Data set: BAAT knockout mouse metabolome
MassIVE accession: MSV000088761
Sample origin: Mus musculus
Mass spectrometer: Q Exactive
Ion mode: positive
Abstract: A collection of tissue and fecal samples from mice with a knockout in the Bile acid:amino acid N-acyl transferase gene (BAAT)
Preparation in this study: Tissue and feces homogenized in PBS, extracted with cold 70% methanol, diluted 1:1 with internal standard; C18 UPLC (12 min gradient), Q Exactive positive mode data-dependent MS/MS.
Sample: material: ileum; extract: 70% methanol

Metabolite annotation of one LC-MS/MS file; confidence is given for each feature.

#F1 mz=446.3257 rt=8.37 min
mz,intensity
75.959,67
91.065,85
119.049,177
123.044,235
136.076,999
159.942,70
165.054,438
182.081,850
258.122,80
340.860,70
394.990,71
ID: The ion is C27H44NO4+. Confidence 1.00.
Peak formulas, by exact mass: m/z 119.049 C8H7O+ | m/z 123.044 C7H7O2+ | m/z 136.076 C8H10NO+ | m/z 165.054 C9H9O3+ | m/z 182.081 C9H12NO3+

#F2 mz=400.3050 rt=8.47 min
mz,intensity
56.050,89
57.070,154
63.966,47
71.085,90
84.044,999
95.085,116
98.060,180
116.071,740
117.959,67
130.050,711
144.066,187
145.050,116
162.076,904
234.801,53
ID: C22H42NO5+; most likely C22H41NO5 as [M+H]+. No structure assigned. Confidence 0.99.
Peak formulas, by exact mass: m/z 56.050 C3H6N+ | m/z 57.070 C4H9+ | m/z 71.085 C5H11+ | m/z 84.044 C4H6NO+ | m/z 95.085 C7H11+ | m/z 98.060 C5H8NO+ | m/z 116.071 C5H10NO2+ | m/z 130.050 C5H8NO3+ | m/z 144.066 C6H10NO3+ | m/z 145.050 C6H9O4+ | m/z 162.076 C6H12NO4+
Structure candidates for C22H41NO5 [M+H]+, most likely first: 2-(hexadecanoylamino)-5-methoxy-5-oxopentanoic acid, CCCCCCCCCCCCCCCC(=O)NC(CCC(=O)OC)C(=O)O (0.13) | aminoadipic acid-C16:0, CCCCCCCCCCCCCCCC(=O)NC(CCCC(=O)O)C(=O)O (in silico) (0.03) | not listed (0.84)

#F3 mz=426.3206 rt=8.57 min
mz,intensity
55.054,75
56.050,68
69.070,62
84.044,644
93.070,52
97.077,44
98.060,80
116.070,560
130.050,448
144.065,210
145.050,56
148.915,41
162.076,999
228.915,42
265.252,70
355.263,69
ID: The ion is C24H44NO5+. Confidence 0.97.
Peak formulas, by exact mass: m/z 55.054 C4H7+ | m/z 56.050 C3H6N+ | m/z 69.070 C5H9+ | m/z 84.044 C4H6NO+ | m/z 93.070 C7H9+ | m/z 98.060 C5H8NO+ | m/z 116.070 C5H10NO2+ | m/z 130.050 C5H8NO3+ | m/z 144.065 C6H10NO3+ | m/z 145.050 C6H9O4+ | m/z 162.076 C6H12NO4+ | m/z 265.252 C18H33O+ | m/z 355.263 C24H35O2+ loss of H9NO3

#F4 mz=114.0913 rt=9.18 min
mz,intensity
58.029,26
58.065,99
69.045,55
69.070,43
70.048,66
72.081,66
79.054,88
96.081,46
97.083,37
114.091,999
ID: The ion is C6H12NO+. Confidence 1.00.
Peak formulas, by exact mass: m/z 58.029 C2H4NO+ loss of C4H8 | m/z 58.065 C3H8N+ loss of C3H4O | m/z 69.070 C5H9+ loss of CH3NO | m/z 72.081 C4H10N+ loss of C2H2O | m/z 79.054 C6H7+ loss of H2O + NH3 | m/z 96.081 C6H10N+ loss of H2O | m/z 114.091 C6H12NO+ (precursor)

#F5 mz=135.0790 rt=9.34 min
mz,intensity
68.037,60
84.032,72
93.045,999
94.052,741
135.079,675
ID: Not annotated.
